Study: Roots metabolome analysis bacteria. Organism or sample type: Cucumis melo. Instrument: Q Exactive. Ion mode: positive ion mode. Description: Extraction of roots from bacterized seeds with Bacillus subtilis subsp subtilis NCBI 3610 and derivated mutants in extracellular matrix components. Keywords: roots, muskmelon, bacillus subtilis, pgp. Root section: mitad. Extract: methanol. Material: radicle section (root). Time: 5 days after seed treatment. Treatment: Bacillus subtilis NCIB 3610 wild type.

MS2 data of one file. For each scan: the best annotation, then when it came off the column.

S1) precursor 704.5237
79.0544 53 C6H7+
81.0701 198 C6H9+
83.0858 62 C6H11+
85.1014 59 C6H13+
93.0699 64 C7H9+
95.0856 224 C7H11+
109.1012 100 C8H13+
123.1166 54 C9H15+
169.0261 72 C4H10O5P+
575.5019 999 C37H67O4+
Interpretation: Ion formula C38H75NO8P+; adduct and structure open. Likely class: Glycerophospholipids. RT 314 s.

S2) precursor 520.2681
79.0544 45 C6H7+
81.0700 196 C6H9+
88.0393 30
93.0699 86 C7H9+
95.0857 181 C7H11+
107.0857 45 C8H11+
109.1010 81 C8H13+
121.1011 105 C9H13+
135.1167 30
335.2579 999 C21H35O3+
Interpretation: Ion formula C24H43NO9P+; adduct and structure open. Likely class: Glycerophospholipids. RT 283 s.

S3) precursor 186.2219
84.9597 175
85.1013 257 C6H13+
102.9704 17
116.9975 23
117.9755 13
135.0068 15
163.0021 18
186.2216 999 C12H28N+ (precursor)
Interpretation: Ion formula C12H28N+; adduct and structure open. Likely class: Organonitrogen compounds. RT 270 s.

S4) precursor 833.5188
79.0543 137 C6H7+
81.0700 183 C6H9+
83.0857 49 C6H11+
85.1013 49 C6H13+
93.0698 195 C7H9+
95.0856 232 C7H11+
107.0855 74 C8H11+
109.1012 106 C8H13+
121.1010 45 C9H13+
573.4883 999 C37H65O4+
Interpretation: Ion C43H78O13P+, likely [M+H]+ of C43H77O13P; structure open. Likely class: Glycerophospholipids. RT 303 s.

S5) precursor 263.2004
81.0337 384 C5H5O+
81.0701 581 C6H9+
91.0543 518 C7H7+
93.0700 999 C7H9+
95.0857 471 C7H11+
105.0700 388 C8H9+
107.0855 366 C8H11+
131.0856 410 C10H11+
173.1323 435 C13H17+
263.2011 699 C17H27O2+ (precursor)
Interpretation: Ion formula C17H27O2+; adduct and structure open. RT 313 s.

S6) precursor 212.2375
83.0857 299 C6H11+
85.1011 8
88.9527 51
97.1012 234 C7H13+
111.1168 52 C8H15+
147.9693 70
147.9898 28
165.9794 9
170.9851 48
212.2373 999 C14H30N+ (precursor)
Interpretation: Ion formula C14H30N+; adduct and structure open. RT 285 s.

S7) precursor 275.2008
91.0544 226 C7H7+
95.0857 100 C7H11+
105.0699 341 C8H9+
119.0857 345 C9H11+
131.0855 101 C10H11+
133.1014 227 C10H13+
145.1011 121 C11H13+
147.1167 322 C11H15+
159.1172 175 C12H15+
275.2005 999 C18H27O2+ (precursor)
Interpretation: Ion formula C18H27O2+; adduct and structure open. Likely class: Fatty Acyls. RT 280 s.

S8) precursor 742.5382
79.0544 28
81.0703 67 C6H9+
86.0965 111 C5H12N+
93.0702 50 C7H9+
95.0857 58 C7H11+
109.1013 39
124.9998 58 C2H6O4P+
184.0734 999 C5H15NO4P+
308.2940 55 C20H38NO+
601.5197 255 C39H69O4+
Interpretation: Ion formula C41H77NO8P+; adduct and structure open. Likely class: Glycerophospholipids. RT 316 s.

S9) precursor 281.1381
81.0337 39
83.0493 104 C5H7O+
85.0285 116 C4H5O2+
91.0390 66 C3H7O3+
107.0855 574 C8H11+
111.0440 94 C6H7O2+
119.0856 79 C9H11+
129.0546 89 C6H9O3+
135.0804 999 C9H11O+
147.0651 68 C6H11O4+
Interpretation: Ion formula C15H21O5+; adduct and structure open. RT 289 s.
Candidates for C15H22O6 [M+H-H2O]+, with the chance of each: Cc1ccc(C2OC(CO)C(O)C(C(O)CO)O2)cc1C: 0.09 | Cc1ccc(C2OCC(O)C(C(O)C(O)CO)O2)c(C)c1: 0.05 | something else: 0.86

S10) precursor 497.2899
111.0803 170 C7H11O+
113.0961 99 C7H13O+
139.0753 313 C8H11O2+
149.0963 222 C10H13O+
163.0753 999 C10H11O2+
181.0860 184 C10H13O3+
219.1021 194 C13H15O3+
385.2003 364 C23H29O5+
479.2799 287 C30H39O5+
497.2894 940 C30H41O6+ (precursor)
Interpretation: Ion formula C30H41O6+; adduct and structure open. Likely class: Steroids and steroid derivatives. May be an in-source fragment. RT 278 s.

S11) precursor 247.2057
79.0544 224 C6H7+
93.0700 318 C7H9+
107.0853 205 C8H11+
119.0855 219 C9H11+
121.1011 246 C9H13+
133.1013 334 C10H13+
135.1161 315 C10H15+
147.1169 308 C11H15+
159.1170 286 C12H15+
247.2054 999 C17H27O+ (precursor)
Interpretation: Ion formula C17H27O+; adduct and structure open. RT 270 s.

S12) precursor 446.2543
91.0543 22
107.0855 118 C8H11+
119.0856 999 C9H11+
129.0546 32
135.0804 323 C9H11O+
147.0654 23
415.2118 29
Interpretation: Ion formula C25H36NO6+; adduct and structure open. RT 296 s.

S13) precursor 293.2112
79.0545 620 C6H7+
81.0700 328 C6H9+
91.0544 251 C7H7+
93.0699 999 C7H9+
95.0857 316 C7H11+
107.0856 547 C8H11+
121.1012 662 C9H13+
135.1169 697 C10H15+
149.1324 351 C11H17+
293.2110 731 C18H29O3+ (precursor)
Interpretation: Ion formula C18H29O3+; adduct and structure open. Likely class: Fatty Acyls. RT 279 s.

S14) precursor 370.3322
81.0701 909 C6H9+
83.0857 310 C6H11+
93.0701 215 C7H9+
95.0856 999 C7H11+
97.1013 228 C7H13+
109.1013 532 C8H13+
121.1012 305 C9H13+
123.1169 349 C9H15+
317.2841 481 C22H37O+
335.2945 826 C22H39O2+
Interpretation: Ion C22H44NO3+, likely [M+H]+ of C22H43NO3; structure open. RT 318 s.

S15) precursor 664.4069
147.1166 728 C11H15+
175.1117 999 C12H15O+
177.0910 933 C11H13O2+
189.1274 867 C13H17O+
325.2166 518 C22H29O2+
365.2475 909 C25H33O2+
367.2274 701 C24H31O3+
383.2574 397 C25H35O3+
385.2376 979 C24H33O4+
449.3047 523
Interpretation: Ion formula C36H58NO10+; adduct and structure open. Likely class: Steroids and steroid derivatives. RT 275 s.

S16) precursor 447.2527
81.0701 361 C6H9+
93.0700 202 C7H9+
95.0856 320 C7H11+
109.1011 173 C8H13+
112.9998 417 CH6O4P+
119.0856 213 C9H11+
121.1012 157 C9H13+
169.0262 222 C4H10O5P+
261.2213 158 C18H29O+
335.2580 999 C21H35O3+
Interpretation: Ion C22H40O7P+, likely [M+H]+ of C22H39O7P; structure open. Likely class: Glycerophospholipids. RT 299 s.
Candidates for C22H39O7P [M+H]+, with the chance of each: CCC=CCC=CCC=CCCCCCCCC(=O)OCC(O)COP(=O)(O)OC (in silico): 0.11 | CCC=CCC=CCC=CCCCCCCCC(=O)OC(CO)COP(=O)(O)OC (in silico): 0.04 | something else: 0.85

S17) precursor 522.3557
86.0965 176 C5H12N+
104.1070 623 C5H14NO+
124.9998 73 C2H6O4P+
184.0734 999 C5H15NO4P+
504.3449 67 C26H51NO6P+
522.3553 135 C26H53NO7P+ (precursor)
Interpretation: Level 3: LPC 18:1 | C26H52NO7P | [M+H]+. RT 310 s.

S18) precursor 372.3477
81.0701 618 C6H9+
83.0856 827 C6H11+
95.0856 819 C7H11+
97.1012 999 C7H13+
109.1011 376 C8H13+
111.1168 593 C8H15+
123.1167 231 C9H15+
301.2888 280 C22H37+
319.2993 639 C22H39O+
354.3375 430 C22H44NO2+
Interpretation: Ion formula C22H46NO3+; adduct and structure open. RT 318 s.

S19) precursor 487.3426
95.0856 206 C7H11+
121.0647 239 C8H9O+
149.0961 276 C10H13O+
201.1272 148 C14H17O+
243.1744 770 C17H23O+
261.1849 999 C17H25O2+
329.2461 113
423.3255 647 C29H43O2+
451.3208 663 C30H43O3+
469.3306 458 C30H45O4+
Interpretation: Ion formula C30H47O5+; adduct and structure open. RT 279 s.

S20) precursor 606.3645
111.0804 343 C7H11O+
139.0753 98 C8H11O2+
159.1162 237 C12H15+
161.0965 105 C11H13O+
165.0912 115 C10H13O2+
187.1124 223 C13H15O+
493.2951 320 C31H41O5+
497.2914 290 C30H41O6+
511.3041 999 C31H43O6+
529.3174 228 C31H45O7+
Interpretation: Ion C33H52NO9+, likely [M+NH4]+ of C33H48O9; structure open. Likely class: Steroids and steroid derivatives. RT 286 s.

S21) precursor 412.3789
81.0702 25
84.0811 31 C5H10N+
85.0649 50 C5H9O+
102.0914 130 C5H12NO+
123.1169 40 C9H15+
255.2320 501 C16H31O2+
272.2583 116 C16H34NO2+
312.2894 742 C19H38NO2+
356.3140 22
412.3790 999 C25H50NO3+ (precursor)
Interpretation: Ion C25H50NO3+, likely [M+H]+ of C25H49NO3; structure open. Likely class: Fatty Acyls. RT 318 s.
Candidates for C25H49NO3 [M+H]+, with the chance of each: CCCCCCCCCCCCCC(=O)OCCN1C(C)(C)CC(O)CC1(C)C (in silico): 0.18 | something else: 0.82

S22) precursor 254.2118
81.0701 185 C6H9+
83.0858 159 C6H11+
95.0854 397 C7H11+
97.1011 175 C7H13+
109.1014 229 C8H13+
121.1011 174 C9H13+
135.1165 161 C10H15+
152.1432 201 C10H18N+
208.2057 512 C14H26N+
254.2117 999 C15H28NO2+ (precursor)
Interpretation: Ion formula C15H28NO2+; adduct and structure open. RT 260 s.

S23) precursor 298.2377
79.0544 587 C6H7+
81.0701 659 C6H9+
91.0542 469 C7H7+
93.0700 999 C7H9+
95.0855 801 C7H11+
105.0700 526 C8H9+
107.0856 489 C8H11+
121.1012 344 C9H13+
131.0853 556 C10H11+
173.1325 401
Interpretation: Level 3: related to the [M+NH4]+ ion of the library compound, C=C(C(=O)O)C1CCC2(C)CCCC(=C)C2C1O, with +C2H6 (+30.0470 Da). That gives C17H28O3 ([M+NH4]+). The formula is firmer than the structure. RT 287 s.

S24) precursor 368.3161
81.0701 748 C6H9+
93.0700 395 C7H9+
95.0856 699 C7H11+
107.0856 347 C8H11+
109.1013 451 C8H13+
121.1012 419 C9H13+
175.1483 292 C13H19+
193.1590 297 C13H21O+
226.1806 552 C13H24NO2+
333.2791 999 C22H37O2+
Interpretation: Ion C22H42NO3+, likely [M+H]+ of C22H41NO3; structure open. RT 326 s.

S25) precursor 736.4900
79.0547 85 C6H7+
93.0701 105 C7H9+
95.0856 120 C7H11+
120.9662 919
164.0082 935 C2H8NNaO4P+
184.0735 112
573.4843 120 C35H66NaO4+
595.4731 999
693.4420 121
736.4941 202 C39H72NNaO8P+ (precursor)
Interpretation: Ion formula C39H72NNaO8P+; adduct and structure open. Likely class: Glycerophospholipids. RT 311 s.

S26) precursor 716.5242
81.0701 215 C6H9+
83.0857 79 C6H11+
85.1013 66 C6H13+
93.0700 70 C7H9+
95.0856 216 C7H11+
97.1013 52 C7H13+
109.1013 117 C8H13+
123.1169 70 C9H15+
306.2789 48 C20H36NO+
575.5021 999 C37H67O4+
Interpretation: Lipid: PE 34:2 (C39H74NO8P, [M+H]+). RT 321 s.

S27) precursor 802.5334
81.0701 58 C6H9+
86.0966 359 C5H12N+
95.0857 60 C7H11+
125.0000 59
146.9818 566 C2H5NaO4P+
184.0736 999
597.4846 58
619.4689 356
743.4632 116 C41H69NaO8P+
802.5308 158 C44H78NNaO8P+ (precursor)
Interpretation: Ion formula C44H78NNaO8P+; adduct and structure open. Likely class: Glycerophospholipids. RT 326 s.

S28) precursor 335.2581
79.0544 226 C6H7+
81.0701 573 C6H9+
91.0543 113 C7H7+
93.0700 332 C7H9+
95.0856 605 C7H11+
107.0855 236 C8H11+
109.1013 288 C8H13+
121.1012 201 C9H13+
135.1165 164 C10H15+
335.2579 999 C21H35O3+ (precursor)
Interpretation: Ion formula C21H35O3+; adduct and structure open. RT 299 s.

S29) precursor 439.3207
81.0701 130 C6H9+
95.0856 195 C7H11+
105.0700 102 C8H9+
107.0856 108 C8H11+
109.1012 105 C8H13+
137.1323 136 C10H17+
201.1270 110 C14H17O+
403.3006 58 C29H39O+
421.3104 266 C29H41O2+
439.3213 999 C29H43O3+ (precursor)
Interpretation: Ion formula C29H43O3+; adduct and structure open. RT 318 s.

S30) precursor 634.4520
85.1014 231 C6H13+ from *CCCCCC
87.0441 152 C4H7O2+
89.0598 999 C4H9O2+ from *CCOCCO
121.0647 215 C8H9O+
133.0860 785 C6H13O3+ from *CCOCCOCCO
165.0912 161 C10H13O2+
177.1127 185 C8H17O4+ from *CCOCCOCCOCCO
247.2066 330 C17H27O+ from *CCOc1ccc(CCCCCCCCC)cc1
291.2321 478 C19H31O2+ from *CCOCCOc1ccc(CCCCCCCCC)cc1
617.4282 159 C33H61O10+
Interpretation: [M+NH4]+, C33H60O10, CCCCCCCCCc1ccc(OCCOCCOCCOCCOCCOCCOCCOCCOCCO)cc1, Nonoxynol-9 [level 2]. (Benzenoids / Phenol ethers). RT 321 s.

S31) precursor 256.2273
81.0701 589 C6H9+
83.0857 503 C6H11+
95.0856 999 C7H11+
97.1013 620 C7H13+
109.1013 543 C8H13+
111.1168 308 C8H15+
121.1013 388 C9H13+
123.1169 322 C9H15+
203.1798 586 C15H23+
221.1901 318 C15H25O+
Interpretation: Ion formula C15H30NO2+; adduct and structure open. RT 287 s.

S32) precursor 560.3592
97.0650 182 C6H9O+
111.0806 999 C7H11O+
123.0804 227 C8H11O+
133.1014 163 C10H13+
139.0756 523 C8H11O2+
159.1171 279 C12H15+
187.1123 526 C13H15O+
325.2155 216 C22H29O2+
465.3000 555 C30H41O4+
483.3106 376 C30H43O5+
Interpretation: Ion C32H50NO7+, likely [M+NH4]+ of C32H46O7; structure open. Likely class: Steroids and steroid derivatives. RT 301 s.
Candidates for C32H46O7 [M+NH4]+, with the chance of each: CC(=O)OC(C)(C)C=CC(=O)C(C)(O)C1C(O)CC2(C)C3CC=C4C(C=C(O)CC4(C)C)C3(C)C(=O)CC12C: 0.21 | CC(=O)OC(C)(C)C=CC(=O)C(C)(O)C1C(O)CC2(C)C3CC=C4C(C=C(O)C(=O)C4(C)C)C3(C)CCC12C: 0.15 | 16-deoxycucurbitacin B, CC(=O)OC(C)(C)C=CC(=O)C(C)(O)C1CCC2(C)C3CC=C4C(CC(O)C(=O)C4(C)C)C3(C)C(=O)CC12C: 0.10 | something else: 0.54

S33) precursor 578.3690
95.0855 249 C7H11+
113.0961 999 C7H13O+
123.0804 120 C8H11O+
149.0962 121 C10H13O+
163.1118 95 C11H15O+
167.1068 210 C10H15O2+
189.1274 124 C13H17O+
465.3001 230 C30H41O4+
483.3105 490 C30H43O5+
501.3210 230 C30H45O6+
Interpretation: Level 3: C32H48O8 | [M+NH4]+ | Dihydrocucurbitacin b or isomer | CC(=O)OC(C)(C)CCC(=O)C(C)(O)C1C(O)CC2(C)C3CC=C4C(CC(O)C(=O)C4(C)C)C3(C)C(=O)CC12C. Class: Lipids and lipid-like molecules > Steroids and steroid derivatives. RT 270 s.

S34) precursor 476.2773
79.0545 70 C6H7+
81.0701 184 C6H9+
93.0700 107 C7H9+
95.0856 175 C7H11+
107.0855 66 C8H11+
109.1012 86 C8H13+
119.0856 85 C9H11+
121.1012 71 C9H13+
135.1168 38
335.2580 999 C21H35O3+
Interpretation: Fragments are those of a lysophosphatidylethanolamine. Mass fits LPE 18:3, C23H42NO7P, as [M+H]+. RT 288 s.

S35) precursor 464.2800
81.0701 169 C6H9+
93.0700 119 C7H9+
95.0856 189 C7H11+
107.0855 82 C8H11+
109.1014 111 C8H13+
112.9998 256 CH6O4P+
121.1014 89 C9H13+
169.0263 296 C4H10O5P+
261.2209 111 C18H29O+
335.2580 999 C21H35O3+
Interpretation: Ion C22H43NO7P+, likely [M+NH4]+ of C22H39O7P; structure open. Likely class: Glycerophospholipids. RT 301 s.
Candidates for C22H39O7P [M+NH4]+, with the chance of each: CCC=CCC=CCC=CCCCCCCCC(=O)OCC(O)COP(=O)(O)OC (in silico): 0.16 | CCC=CCC=CCC=CCCCCCCCC(=O)OC(CO)COP(=O)(O)OC (in silico): 0.03 | something else: 0.81

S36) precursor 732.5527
81.0702 84 C6H9+
86.0966 109 C5H12N+
93.0699 50 C7H9+
95.0856 95 C7H11+
109.1015 60 C8H13+
124.9999 70 C2H6O4P+
169.0261 50 C4H10O5P+
184.0735 999 C5H15NO4P+
575.5027 74 C37H67O4+
603.5347 380 C39H71O4+
Interpretation: Precursor ion composition C40H79NO8P+; no structure assigned. RT 325 s.

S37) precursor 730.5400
79.0546 84 C6H7+
81.0701 187 C6H9+
93.0701 148 C7H9+
95.0857 199 C7H11+
109.1013 109 C8H13+
121.1010 140 C9H13+
169.0262 86 C4H10O5P+
184.0735 620 C5H15NO4P+
573.4868 212 C37H65O4+
601.5187 999 C39H69O4+
Interpretation: Ion formula C40H77NO8P+; adduct and structure open. Likely class: Glycerophospholipids. RT 323 s.
